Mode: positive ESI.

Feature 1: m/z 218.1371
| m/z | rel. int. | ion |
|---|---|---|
| 123.0794 | 450 | C8H11O+ (C2H9NO3 lost) |
| 133.0637 | 21 |  |
| 141.0898 | 37 |  |
| 151.0741 | 999 | C9H11O2+ (CH9NO2 lost) |
| 169.0845 | 67 | C9H13O3+ (CH7NO lost) |
| 183.1000 | 241 | C10H15O3+ (H2O + NH3 lost) |
| 187.0949 | 53 | C9H15O4+ (CH5N lost) |
| 201.1104 | 98 | C10H17O4+ (NH3 lost) |
What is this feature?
The ion is C10H20NO4+. Eluted at 4.9 min.

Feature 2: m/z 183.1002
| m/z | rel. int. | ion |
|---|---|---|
| 121.1001 | 29 |  |
| 123.0430 | 68 | C7H7O2+ (C3H8O lost) |
| 123.0794 | 999 | C8H11O+ (C2H4O2 lost) |
| 125.0586 | 34 |  |
| 131.9731 | 435 |  |
| 133.0637 | 80 | C9H9O+ (CH6O2 lost) |
| 136.9521 | 37 |  |
| 137.0949 | 263 | C9H13O+ (CH2O2 lost) |
| 138.9943 | 34 |  |
| 140.0692 | 26 |  |
| 141.0536 | 61 | C7H9O3+ (C3H6 lost) |
| 141.0898 | 839 | C8H13O2+ (C2H2O lost) |
| 141.9574 | 217 |  |
| 141.9822 | 55 |  |
| 147.0791 | 29 |  |
| 151.0377 | 76 |  |
| 151.0741 | 411 | C9H11O2+ (CH4O lost) |
| 154.9888 | 667 |  |
| 155.0843 | 35 |  |
| 155.1053 | 190 | C9H15O2+ (CO lost) |
| 159.9678 | 148 |  |
| 165.0895 | 348 | C10H13O2+ (H2O lost) |
| 165.1257 | 20 |  |
| 169.0480 | 28 |  |
| 183.0999 | 734 | precursor |
What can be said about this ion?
The ion is C10H15O3+. Eluted at 5.1 min.

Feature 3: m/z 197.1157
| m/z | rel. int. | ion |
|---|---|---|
| 121.0639 | 52 | C8H9O+ (C3H8O2 lost) |
| 123.0431 | 46 | C7H7O2+ (C4H10O lost) |
| 123.0793 | 917 | C8H11O+ (C3H6O2 lost) |
| 123.1157 | 55 | C9H15+ (C2H2O3 lost) |
| 129.0688 | 24 |  |
| 131.9729 | 37 |  |
| 133.1000 | 340 | C10H13+ (CH2O2 + H2O lost) |
| 135.0793 | 22 |  |
| 135.1156 | 59 | C10H15+ (CH2O3 lost) |
| 137.0585 | 132 | C8H9O2+ (C3H8O lost) |
| 137.0948 | 727 | C9H13O+ (C2H4O2 lost) |
| 139.0741 | 103 | C8H11O2+ (C3H6O lost) |
| 141.0532 | 23 |  |
| 147.0791 | 290 | C10H11O+ (CH6O2 lost) |
| 151.0739 | 66 | C9H11O2+ (C2H6O lost) |
| 151.1103 | 350 | C10H15O+ (CH2O2 lost) |
| 154.9888 | 77 |  |
| 155.9917 | 26 |  |
| 156.1368 | 24 |  |
| 161.0945 | 143 | C11H13O+ (2 H2O lost) |
| 165.0533 | 30 |  |
| 165.0895 | 999 | C10H13O2+ (CH4O lost) |
| 169.1206 | 73 | C10H17O2+ (CO lost) |
| 179.1050 | 363 | C11H15O2+ (H2O lost) |
| 182.1074 | 22 |  |
| 183.0999 | 25 |  |
| 197.1153 | 308 | precursor |
Annotation?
The ion is C11H17O3+. Eluted at 5.1 min.

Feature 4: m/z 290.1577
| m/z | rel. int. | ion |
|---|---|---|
| 121.0638 | 45 | C8H9O+ (C5H15NO5 lost) |
| 135.0793 | 39 |  |
| 139.0741 | 24 |  |
| 149.0584 | 285 | C9H9O2+ (C4H15NO4 lost) |
| 163.0739 | 115 | C10H11O2+ (C3H13NO4 lost) |
| 167.0687 | 194 |  |
| 181.0842 | 264 | C10H13O3+ (C3H11NO3 lost) |
| 191.0685 | 98 | C11H11O3+ (C2H13NO3 lost) |
| 195.0998 | 59 | C11H15O3+ (C2H9NO3 lost) |
| 205.0841 | 56 | C12H13O3+ (CH11NO3 lost) |
| 209.0789 | 202 | C11H13O4+ (C2H11NO2 lost) |
| 223.0944 | 999 | C12H15O4+ (CH9NO2 lost) |
| 230.1150 | 42 |  |
| 241.1048 | 40 | C12H17O5+ (CH7NO lost) |
| 255.1204 | 61 | C13H19O5+ (H2O + NH3 lost) |
| 258.1100 | 182 |  |
What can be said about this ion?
Likely formula C13H20O6 ([M+NH4]+, ion C13H24NO6+). Eluted at 5.0 min.

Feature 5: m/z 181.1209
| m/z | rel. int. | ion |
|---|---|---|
| 121.0638 | 77 | C8H9O+ (C3H8O lost) |
| 121.1002 | 999 | C9H13+ (C2H4O2 lost) |
| 123.0794 | 643 | C8H11O+ (C3H6O lost) |
| 130.0763 | 22 |  |
| 135.0794 | 75 | C9H11O+ (C2H6O lost) |
| 135.1156 | 154 | C10H15+ (CH2O2 lost) |
| 139.1105 | 174 | C9H15O+ (C2H2O lost) |
| 139.9866 | 71 |  |
| 145.0999 | 392 | C11H13+ (2 H2O lost) |
| 152.9933 | 24 |  |
| 163.1102 | 394 | C11H15O+ (H2O lost) |
| 181.1206 | 277 | precursor |
Identity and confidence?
The ion is C11H17O2+. Eluted at 5.1 min.

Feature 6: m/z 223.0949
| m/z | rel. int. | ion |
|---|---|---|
| 121.0273 | 22 |  |
| 121.0638 | 177 | C8H9O+ (C4H6O3 lost) |
| 131.0480 | 23 |  |
| 135.0792 | 255 | C9H11O+ (C3H4O3 lost) |
| 145.0635 | 42 | C10H9O+ (C2H6O3 lost) |
| 149.0583 | 999 | C9H9O2+ (C3H6O2 lost) |
| 149.0945 | 26 |  |
| 159.1154 | 32 |  |
| 163.0739 | 279 | C10H11O2+ (C2H4O2 lost) |
| 163.1102 | 38 |  |
| 177.0894 | 23 |  |
| 177.1258 | 47 |  |
| 181.0843 | 55 | C10H13O3+ (C2H2O lost) |
| 187.1100 | 20 |  |
| 191.0685 | 73 | C11H11O3+ (CH4O lost) |
| 205.0841 | 47 | C12H13O3+ (H2O lost) |
| 205.1204 | 54 |  |
| 223.0945 | 161 | precursor |
What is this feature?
The ion is C12H15O4+. Eluted at 5.0 min.

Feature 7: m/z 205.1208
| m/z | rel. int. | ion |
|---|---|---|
| 121.0639 | 6 |  |
| 121.1001 | 16 | C9H13+ (C4H4O2 lost) |
| 128.0609 | 6 |  |
| 129.0687 | 13 | C10H9+ (C3H8O2 lost) |
| 130.0767 | 9 |  |
| 131.0844 | 38 | C10H11+ (C3H6O2 lost) |
| 133.1001 | 7 | C10H13+ (C3H4O2 lost) |
| 135.0793 | 11 | C9H11O+ (C4H6O lost) |
| 135.1157 | 29 | C10H15+ (C3H2O2 lost) |
| 143.0842 | 8 | C11H11+ (C2H6O2 lost) |
| 144.0921 | 41 | C11H12+• |
| 145.0271 | 11 |  |
| 145.0636 | 15 | C10H9O+ (C3H8O lost) |
| 145.0999 | 73 | C11H13+ (C2H4O2 lost) |
| 147.0792 | 9 | C10H11O+ (C3H6O lost) |
| 149.0220 | 12 |  |
| 149.0583 | 5 |  |
| 149.0948 | 6 |  |
| 154.0762 | 5 |  |
| 159.0792 | 15 | C11H11O+ (C2H6O lost) |
| 159.1154 | 112 | C12H15+ (CH2O2 lost) |
| 161.0946 | 6 |  |
| 163.0741 | 7 | C10H11O2+ (C3H6 lost) |
| 163.1103 | 48 | C11H15O+ (C2H2O lost) |
| 169.0997 | 14 | C13H13+ (2 H2O lost) |
| 172.0868 | 19 | C12H12O+• |
| 173.0217 | 11 |  |
| 177.0896 | 8 | C11H13O2+ (C2H4 lost) |
| 177.1257 | 29 | C12H17O+ (CO lost) |
| 187.0737 | 21 |  |
| 187.1100 | 155 | C13H15O+ (H2O lost) |
| 191.0321 | 14 |  |
| 205.1204 | 999 | precursor |
What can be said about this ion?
The ion is C13H17O2+. Eluted at 5.1 min.

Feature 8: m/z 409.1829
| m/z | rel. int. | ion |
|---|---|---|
| 215.1048 | 219 | C14H15O2+ (C7H14O6 lost) |
| 227.1049 | 178 | C15H15O2+ (C6H14O6 lost) |
| 243.0997 | 276 | C15H15O3+ (C6H14O5 lost) |
| 253.1200 | 203 |  |
| 257.1151 | 235 | C16H17O3+ (C5H12O5 lost) |
| 271.0944 | 275 |  |
| 271.1307 | 287 | C17H19O3+ (C4H10O5 lost) |
| 285.1095 | 271 |  |
| 285.1462 | 320 | C18H21O3+ (C3H8O5 lost) |
| 287.1253 | 197 | C17H19O4+ (C4H10O4 lost) |
| 289.1042 | 241 | C16H17O5+ (C5H12O3 lost) |
| 289.1402 | 177 | C17H21O4+ (C4H8O4 lost) |
| 299.1250 | 265 | C18H19O4+ (C3H10O4 lost) |
| 303.1195 | 294 | C17H19O5+ (C4H10O3 lost) |
| 313.1041 | 189 | C18H17O5+ (C3H12O3 lost) |
| 313.1408 | 388 | C19H21O4+ (C2H8O4 lost) |
| 317.0985 | 182 |  |
| 317.1344 | 198 |  |
| 327.1567 | 256 | C20H23O4+ (CH6O4 lost) |
| 331.1147 | 433 | C18H19O6+ (C3H10O2 lost) |
| 331.1502 | 379 | C19H23O5+ (C2H6O3 lost) |
| 341.1348 | 202 | C20H21O5+ (CH8O3 lost) |
| 345.1295 | 287 | C19H21O6+ (C2H8O2 lost) |
| 345.1665 | 440 | C20H25O5+ (CH2O2 + H2O lost) |
| 349.1240 | 276 | C18H21O7+ (C3H8O lost) |
| 349.1601 | 198 |  |
| 359.1085 | 255 |  |
| 359.1453 | 304 | C20H23O6+ (CH6O2 lost) |
| 363.1408 | 322 | C19H23O7+ (C2H6O lost) |
| 363.1770 | 272 | C20H27O6+ (CH2O2 lost) |
| 373.1612 | 433 | C21H25O6+ (2 H2O lost) |
| 377.1171 | 272 |  |
| 377.1543 | 228 |  |
| 391.1357 | 492 |  |
| 391.1721 | 597 | C21H27O7+ (H2O lost) |
| 409.1803 | 999 | precursor |
What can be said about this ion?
Likely formula C21H28O8 ([M+H]+, ion C21H29O8+). Eluted at 5.1 min.

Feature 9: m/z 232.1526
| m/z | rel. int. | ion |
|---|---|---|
| 123.0794 | 23 |  |
| 129.0899 | 999 | C7H13O2+ (C4H9NO2 lost) |
| 133.1001 | 140 | C10H13+ (CH9NO4 lost) |
| 137.0950 | 30 |  |
| 151.1104 | 94 | C10H15O+ (CH7NO3 lost) |
| 155.1052 | 616 | C9H15O2+ (C2H7NO2 lost) |
| 157.0845 | 184 | C8H13O3+ (C3H9NO lost) |
| 161.0949 | 36 |  |
| 165.0896 | 57 | C10H13O2+ (CH9NO2 lost) |
| 172.0322 | 48 |  |
| 172.0742 | 177 |  |
| 179.1050 | 26 |  |
| 183.0998 | 32 |  |
| 197.1153 | 84 | C11H17O3+ (H2O + NH3 lost) |
| 200.0265 | 44 |  |
| 215.1258 | 547 | C11H19O4+ (NH3 lost) |
What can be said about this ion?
The ion is C11H22NO4+. Eluted at 5.1 min.

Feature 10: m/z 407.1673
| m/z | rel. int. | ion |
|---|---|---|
| 227.1046 | 83 | C15H15O2+ (C6H12O6 lost) |
| 241.1202 | 101 | C16H17O2+ (C5H10O6 lost) |
| 243.1359 | 76 | C16H19O2+ (C5H8O6 lost) |
| 245.1146 | 69 | C15H17O3+ (C6H10O5 lost) |
| 255.0992 | 75 | C16H15O3+ (C5H12O5 lost) |
| 255.1353 | 105 | C17H19O2+ (C4H8O6 lost) |
| 259.0940 | 66 | C15H15O4+ (C6H12O4 lost) |
| 269.1145 | 117 | C17H17O3+ (C4H10O5 lost) |
| 269.1516 | 63 | C18H21O2+ (C3H6O6 lost) |
| 273.1100 | 70 | C16H17O4+ (C5H10O4 lost) |
| 283.1304 | 156 | C18H19O3+ (C3H8O5 lost) |
| 287.1245 | 91 | C17H19O4+ (C4H8O4 lost) |
| 297.1092 | 79 | C18H17O4+ (C3H10O4 lost) |
| 297.1458 | 98 | C19H21O3+ (C2H6O5 lost) |
| 301.1042 | 82 | C17H17O5+ (C4H10O3 lost) |
| 301.1403 | 129 | C18H21O4+ (C3H6O4 lost) |
| 311.1252 | 135 | C19H19O4+ (C2H8O4 lost) |
| 311.1608 | 65 | C20H23O3+ (CH4O5 lost) |
| 315.1187 | 93 |  |
| 315.1556 | 95 | C19H23O4+ (C2H4O4 lost) |
| 325.1409 | 81 | C20H21O4+ (CH6O4 lost) |
| 329.0993 | 73 | C18H17O6+ (C3H10O2 lost) |
| 329.1348 | 214 | C19H21O5+ (C2H6O3 lost) |
| 333.1286 | 74 |  |
| 343.1505 | 195 | C20H23O5+ (CH2O2 + H2O lost) |
| 343.1867 | 91 |  |
| 347.1436 | 132 |  |
| 357.1290 | 127 | C20H21O6+ (CH6O2 lost) |
| 361.1612 | 166 | C20H25O6+ (CH2O2 lost) |
| 371.1457 | 145 | C21H23O6+ (2 H2O lost) |
| 371.1819 | 73 |  |
| 375.1375 | 125 |  |
| 389.1200 | 94 |  |
| 389.1564 | 336 | C21H25O7+ (H2O lost) |
| 389.1929 | 112 |  |
| 407.1655 | 999 | precursor |
Which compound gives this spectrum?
Tentative composition C21H27O8+. Eluted at 5.2 min.

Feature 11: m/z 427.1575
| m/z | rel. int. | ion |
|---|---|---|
| 215.1046 | 412 | C14H15O2+ |
| 231.0996 | 365 | C14H15O3+ (C6H12O7 lost) |
| 243.0996 | 507 | C15H15O3+ (C5H12O7 lost) |
| 245.1154 | 390 | C15H17O3+ (C5H10O7 lost) |
| 257.1149 | 396 | C16H17O3+ (C4H10O7 lost) |
| 261.1101 | 412 | C15H17O4+ (C5H10O6 lost) |
| 271.0945 | 572 |  |
| 271.1299 | 376 | C17H19O3+ (C3H8O7 lost) |
| 285.1098 | 466 | C17H17O4+ (C3H10O6 lost) |
| 289.1048 | 751 | C16H17O5+ (C4H10O5 lost) |
| 289.1409 | 360 | C17H21O4+ (C3H6O6 lost) |
| 303.1201 | 847 | C17H19O5+ (C3H8O5 lost) |
| 303.1568 | 367 | C18H23O4+ (C2H4O6 lost) |
| 313.1054 | 373 | C18H17O5+ (C2H10O5 lost) |
| 313.1406 | 413 | C19H21O4+ (CH6O6 lost) |
| 317.0991 | 588 | C17H17O6+ (C3H10O4 lost) |
| 317.1343 | 435 |  |
| 321.1297 | 536 | C17H21O6+ (C3H6O4 lost) |
| 331.1147 | 861 | C18H19O6+ (C2H8O4 lost) |
| 331.1505 | 571 | C19H23O5+ (CH4O5 lost) |
| 335.1087 | 457 | C17H19O7+ (C3H8O3 lost) |
| 345.1305 | 412 | C19H21O6+ (CH6O4 lost) |
| 349.1246 | 999 | C18H21O7+ (C2H6O3 lost) |
| 349.1599 | 425 |  |
| 359.1092 | 470 | C19H19O7+ (CH8O3 lost) |
| 359.1463 | 499 |  |
| 363.1402 | 631 | C19H23O7+ (CH2O2 + H2O lost) |
| 367.1344 | 361 | C18H23O8+ (C2H4O2 lost) |
| 377.1203 | 891 | C19H21O8+ (CH6O2 lost) |
| 391.1361 | 692 | C20H23O8+ (2 H2O lost) |
| 391.1722 | 536 |  |
| 395.1275 | 532 |  |
| 409.1445 | 937 | C20H25O9+ (H2O lost) |
| 409.1792 | 469 |  |
| 410.1479 | 404 |  |
| 427.1541 | 828 | precursor |
What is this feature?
Likely formula C20H26O10 ([M+H]+, ion C20H27O10+). Eluted at 4.9 min.

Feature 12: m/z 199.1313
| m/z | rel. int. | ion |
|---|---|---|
| 121.0638 | 42 | C8H9O+ (C3H10O2 lost) |
| 121.1002 | 999 | C9H13+ (C2H6O3 lost) |
| 123.0794 | 516 | C8H11O+ (C3H8O2 lost) |
| 125.0587 | 22 |  |
| 135.0792 | 53 | C9H11O+ (C2H8O2 lost) |
| 135.1156 | 211 | C10H15+ (CH2O2 + H2O lost) |
| 139.0742 | 57 | C8H11O2+ (C3H8O lost) |
| 139.1105 | 360 | C9H15O+ (C2H4O2 lost) |
| 143.0844 | 21 |  |
| 145.0999 | 457 | C11H13+ (3 H2O lost) |
| 153.0895 | 26 |  |
| 153.1260 | 24 |  |
| 163.1103 | 486 | C11H15O+ (2 H2O lost) |
| 167.0689 | 33 |  |
| 181.1206 | 390 | C11H17O2+ (H2O lost) |
| 199.1308 | 48 | precursor |
Identity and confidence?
The ion is C11H19O3+. Eluted at 5.1 min.

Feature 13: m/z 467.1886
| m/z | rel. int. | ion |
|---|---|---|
| 283.1304 | 168 | C18H19O3+ (C5H12O7 lost) |
| 287.1257 | 171 | C17H19O4+ (C6H12O6 lost) |
| 297.1093 | 159 |  |
| 311.1253 | 173 |  |
| 325.1410 | 203 | C20H21O4+ (C3H10O6 lost) |
| 329.0994 | 166 |  |
| 329.1345 | 220 | C19H21O5+ (C4H10O5 lost) |
| 339.1204 | 160 | C20H19O5+ (C3H12O5 lost) |
| 343.1143 | 205 |  |
| 343.1508 | 284 | C20H23O5+ (C3H8O5 lost) |
| 353.1357 | 196 | C21H21O5+ (C2H10O5 lost) |
| 357.1290 | 211 | C20H21O6+ (C3H10O4 lost) |
| 371.1080 | 189 | C20H19O7+ (C3H12O3 lost) |
| 371.1458 | 361 | C21H23O6+ (C2H8O4 lost) |
| 375.1392 | 208 |  |
| 385.1604 | 213 | C22H25O6+ (CH6O4 lost) |
| 389.1190 | 216 | C20H21O8+ (C3H10O2 lost) |
| 389.1569 | 372 | C21H25O7+ (C2H6O3 lost) |
| 399.1407 | 237 | C22H23O7+ (CH8O3 lost) |
| 403.1364 | 246 | C21H23O8+ (C2H8O2 lost) |
| 403.1724 | 313 | C22H27O7+ (CH2O2 + H2O lost) |
| 407.1296 | 194 | C20H23O9+ (C3H8O lost) |
| 413.1563 | 166 | C23H25O7+ (3 H2O lost) |
| 417.1154 | 169 |  |
| 417.1521 | 308 | C22H25O8+ (CH6O2 lost) |
| 421.1469 | 168 | C21H25O9+ (C2H6O lost) |
| 421.1842 | 160 |  |
| 431.1306 | 195 |  |
| 431.1673 | 470 | C23H27O8+ (2 H2O lost) |
| 431.2035 | 206 |  |
| 435.1254 | 242 |  |
| 435.1624 | 288 | C22H27O9+ (CH4O lost) |
| 449.1408 | 286 |  |
| 449.1784 | 600 | C23H29O9+ (H2O lost) |
| 449.2152 | 167 |  |
| 467.1865 | 999 | precursor |
Which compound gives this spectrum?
The ion is C23H31O10+. Eluted at 4.9 min.

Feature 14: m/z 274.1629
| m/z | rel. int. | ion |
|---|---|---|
| 129.0689 | 20 |  |
| 133.1000 | 79 | C10H13+ (C3H11NO5 lost) |
| 143.0843 | 30 |  |
| 147.0791 | 62 | C10H11O+ (C3H13NO4 lost) |
| 151.1104 | 87 | C10H15O+ (C3H9NO4 lost) |
| 161.0946 | 373 | C11H13O+ (C2H11NO4 lost) |
| 165.0895 | 40 | C10H13O2+ (C3H11NO3 lost) |
| 171.0788 | 31 |  |
| 179.1050 | 999 | C11H15O2+ (C2H9NO3 lost) |
| 189.0893 | 353 | C12H13O2+ (CH11NO3 lost) |
| 197.1154 | 138 | C11H17O3+ (C2H7NO2 lost) |
| 207.0997 | 646 | C12H15O3+ (CH9NO2 lost) |
| 221.1154 | 21 |  |
| 225.1100 | 866 | C12H17O4+ (CH7NO lost) |
| 239.1255 | 37 |  |
| 243.1204 | 31 |  |
| 257.1361 | 34 |  |
Which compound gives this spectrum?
The ion is C13H24NO5+. Eluted at 5.2 min.

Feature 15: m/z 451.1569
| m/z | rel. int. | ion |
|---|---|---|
| 269.1147 | 58 | C17H17O3+ (C5H10O7 lost) |
| 271.1308 | 57 | C17H19O3+ (C5H8O7 lost) |
| 281.1142 | 60 | C18H17O3+ (C4H10O7 lost) |
| 285.1092 | 56 | C17H17O4+ (C5H10O6 lost) |
| 299.1246 | 70 | C18H19O4+ (C4H8O6 lost) |
| 313.1407 | 71 | C19H21O4+ (C3H6O6 lost) |
| 327.1201 | 92 | C19H19O5+ (C3H8O5 lost) |
| 327.1559 | 83 | C20H23O4+ (C2H4O6 lost) |
| 337.1408 | 55 | C21H21O4+ (CH6O6 lost) |
| 341.1358 | 85 | C20H21O5+ (C2H6O5 lost) |
| 341.1715 | 56 |  |
| 345.1287 | 67 |  |
| 345.1652 | 60 |  |
| 355.1145 | 112 | C20H19O6+ (C2H8O4 lost) |
| 355.1508 | 104 | C21H23O5+ (CH4O5 lost) |
| 359.1450 | 94 | C20H23O6+ (C2H4O4 lost) |
| 369.1310 | 58 | C21H21O6+ (CH6O4 lost) |
| 369.1669 | 76 |  |
| 373.1240 | 139 | C20H21O7+ (C2H6O3 lost) |
| 373.1608 | 100 | C21H25O6+ (CH2O4 lost) |
| 383.1461 | 74 |  |
| 387.1414 | 110 | C21H23O7+ (CH2O2 + H2O lost) |
| 387.1775 | 114 |  |
| 391.1363 | 92 | C20H23O8+ (C2H4O2 lost) |
| 397.1616 | 65 |  |
| 401.1217 | 89 |  |
| 401.1575 | 91 |  |
| 405.1516 | 102 | C21H25O8+ (CH2O2 lost) |
| 405.1878 | 71 |  |
| 415.1361 | 100 | C22H23O8+ (2 H2O lost) |
| 415.1723 | 122 |  |
| 419.1326 | 124 |  |
| 419.1717 | 89 |  |
| 433.1468 | 204 | C22H25O9+ (H2O lost) |
| 433.1835 | 181 |  |
| 451.1549 | 999 | precursor |
Identity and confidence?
The ion is C22H27O10+. Eluted at 4.9 min.

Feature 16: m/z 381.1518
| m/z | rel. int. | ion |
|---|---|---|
| 173.0945 | 126 | C12H13O+ |
| 187.1101 | 126 | C13H15O+ (C6H10O7 lost) |
| 199.1096 | 114 | C14H15O+ (C5H10O7 lost) |
| 201.0891 | 141 | C13H13O2+ (C6H12O6 lost) |
| 215.1048 | 203 | C14H15O2+ (C5H10O6 lost) |
| 217.1203 | 131 | C14H17O2+ (C5H8O6 lost) |
| 219.0994 | 115 | C13H15O3+ (C6H10O5 lost) |
| 229.1203 | 211 | C15H17O2+ (C4H8O6 lost) |
| 233.1152 | 113 | C14H17O3+ (C5H8O5 lost) |
| 243.0996 | 244 | C15H15O3+ (C4H10O5 lost) |
| 243.1360 | 150 | C16H19O2+ (C3H6O6 lost) |
| 257.1148 | 227 | C16H17O3+ (C3H8O5 lost) |
| 257.1516 | 119 | C17H21O2+ (C2H4O6 lost) |
| 259.1304 | 134 | C16H19O3+ (C3H6O5 lost) |
| 261.1097 | 182 | C15H17O4+ (C4H8O4 lost) |
| 271.0940 | 146 | C16H15O4+ (C3H10O4 lost) |
| 271.1302 | 184 | C17H19O3+ (C2H6O5 lost) |
| 275.1252 | 224 | C16H19O4+ (C3H6O4 lost) |
| 285.1095 | 228 | C17H17O4+ (C2H8O4 lost) |
| 285.1462 | 164 | C18H21O3+ (CH4O5 lost) |
| 289.1034 | 194 |  |
| 289.1402 | 191 | C17H21O4+ (C2H4O4 lost) |
| 299.1617 | 113 |  |
| 303.1198 | 375 | C17H19O5+ (C2H6O3 lost) |
| 303.1558 | 169 | C18H23O4+ (CH2O4 lost) |
| 317.1351 | 273 | C18H21O5+ (CH2O2 + H2O lost) |
| 317.1712 | 153 |  |
| 321.1297 | 195 | C17H21O6+ (C2H4O2 lost) |
| 331.1148 | 206 | C18H19O6+ (CH6O2 lost) |
| 335.1455 | 213 | C18H23O6+ (CH2O2 lost) |
| 345.1304 | 183 | C19H21O6+ (2 H2O lost) |
| 345.1661 | 233 |  |
| 349.1255 | 213 | C18H21O7+ (CH4O lost) |
| 363.1407 | 432 | C19H23O7+ (H2O lost) |
| 363.1771 | 294 |  |
| 381.1494 | 999 | precursor |
Which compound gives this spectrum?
Likely formula C19H24O8 ([M+H]+, ion C19H25O8+). Eluted at 5.2 min.

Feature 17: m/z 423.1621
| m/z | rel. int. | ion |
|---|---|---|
| 229.1201 | 70 | C15H17O2+ (C6H10O7 lost) |
| 239.1042 | 90 | C16H15O2+ (C5H12O7 lost) |
| 241.1199 | 69 | C16H17O2+ (C5H10O7 lost) |
| 243.0992 | 83 | C15H15O3+ (C6H12O6 lost) |
| 253.1197 | 72 | C17H17O2+ (C4H10O7 lost) |
| 257.1150 | 114 | C16H17O3+ (C5H10O6 lost) |
| 271.1303 | 94 | C17H19O3+ (C4H8O6 lost) |
| 281.1147 | 69 | C18H17O3+ (C3H10O6 lost) |
| 285.1096 | 118 | C17H17O4+ (C4H10O5 lost) |
| 285.1456 | 73 | C18H21O3+ (C3H6O6 lost) |
| 299.1251 | 157 | C18H19O4+ (C3H8O5 lost) |
| 299.1612 | 69 | C19H23O3+ (C2H4O6 lost) |
| 303.1194 | 89 | C17H19O5+ (C4H8O4 lost) |
| 313.1045 | 87 | C18H17O5+ (C3H10O4 lost) |
| 313.1405 | 101 | C19H21O4+ (C2H6O5 lost) |
| 317.1350 | 102 | C18H21O5+ (C3H6O4 lost) |
| 327.1200 | 149 | C19H19O5+ (C2H8O4 lost) |
| 327.1554 | 106 | C20H23O4+ (CH4O5 lost) |
| 331.1149 | 107 | C18H19O6+ (C3H8O3 lost) |
| 331.1504 | 95 | C19H23O5+ (C2H4O4 lost) |
| 341.1352 | 82 | C20H21O5+ (CH6O4 lost) |
| 341.1714 | 83 |  |
| 345.1301 | 229 | C19H21O6+ (C2H6O3 lost) |
| 345.1660 | 111 | C20H25O5+ (CH2O4 lost) |
| 359.1451 | 152 | C20H23O6+ (CH2O2 + H2O lost) |
| 359.1818 | 105 |  |
| 363.1393 | 135 |  |
| 373.1240 | 159 | C20H21O7+ (CH6O2 lost) |
| 373.1613 | 69 |  |
| 377.1558 | 154 | C20H25O7+ (CH2O2 lost) |
| 387.1407 | 122 | C21H23O7+ (2 H2O lost) |
| 387.1771 | 138 |  |
| 391.1362 | 161 | C20H23O8+ (CH4O lost) |
| 405.1516 | 259 | C21H25O8+ (H2O lost) |
| 405.1878 | 155 |  |
| 423.1599 | 999 | precursor |
Which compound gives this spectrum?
Likely formula C21H26O9 ([M+H]+, ion C21H27O9+). Eluted at 5.2 min.

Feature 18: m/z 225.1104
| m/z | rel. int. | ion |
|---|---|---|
| 121.0636 | 42 | C8H9O+ (C4H8O3 lost) |
| 121.1001 | 76 | C9H13+ (C3H4O4 lost) |
| 123.0429 | 36 |  |
| 123.0793 | 193 | C8H11O+ (C4H6O3 lost) |
| 129.0686 | 52 | C10H9+ (C2H8O4 lost) |
| 131.0843 | 39 |  |
| 133.0635 | 65 | C9H9O+ (C3H8O3 lost) |
| 133.1000 | 265 | C10H13+ (C2H4O4 lost) |
| 135.0793 | 48 | C9H11O+ (C3H6O3 lost) |
| 137.0586 | 104 | C8H9O2+ (C4H8O2 lost) |
| 137.0948 | 161 | C9H13O+ (C3H4O3 lost) |
| 139.0739 | 41 | C8H11O2+ (C4H6O2 lost) |
| 141.9572 | 37 |  |
| 143.0843 | 81 | C11H11+ (CH6O4 lost) |
| 147.0791 | 280 | C10H11O+ (C2H6O3 lost) |
| 147.1154 | 66 | C11H15+ (CH2O4 lost) |
| 149.0947 | 48 | C10H13O+ (C2H4O3 lost) |
| 151.0739 | 146 | C9H11O2+ (C3H6O2 lost) |
| 151.1103 | 225 | C10H15O+ (C2H2O3 lost) |
| 161.0946 | 648 | C11H13O+ (CH2O2 + H2O lost) |
| 161.1310 | 50 |  |
| 165.0529 | 133 | C9H9O3+ (C3H8O lost) |
| 165.0895 | 420 | C10H13O2+ (C2H4O2 lost) |
| 165.1258 | 65 |  |
| 171.0788 | 53 | C12H11O+ (3 H2O lost) |
| 175.0739 | 36 |  |
| 179.0685 | 38 |  |
| 179.1050 | 999 | C11H15O2+ (CH2O2 lost) |
| 189.0893 | 267 | C12H13O2+ (2 H2O lost) |
| 193.0475 | 35 |  |
| 193.0841 | 137 | C11H13O3+ (CH4O lost) |
| 193.1203 | 35 |  |
| 197.1155 | 54 | C11H17O3+ (CO lost) |
| 207.0997 | 344 | C12H15O3+ (H2O lost) |
| 207.1362 | 110 |  |
| 225.1105 | 299 | precursor |
Identity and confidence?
The ion is C12H17O4+. May be an in-source fragment of scan 14. Eluted at 5.2 min.

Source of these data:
Listed for the study as a whole: Synechococcus, environmental samples
MS platform: Orbitrap Fusion
Preparation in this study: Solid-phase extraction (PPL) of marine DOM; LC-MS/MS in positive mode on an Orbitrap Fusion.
This injection: method: positive mode MS2, Orbitrap Fusion; material: algal extract diluted in marine DOM
Title: DOM Interlab-LCMS 2021 - lab20
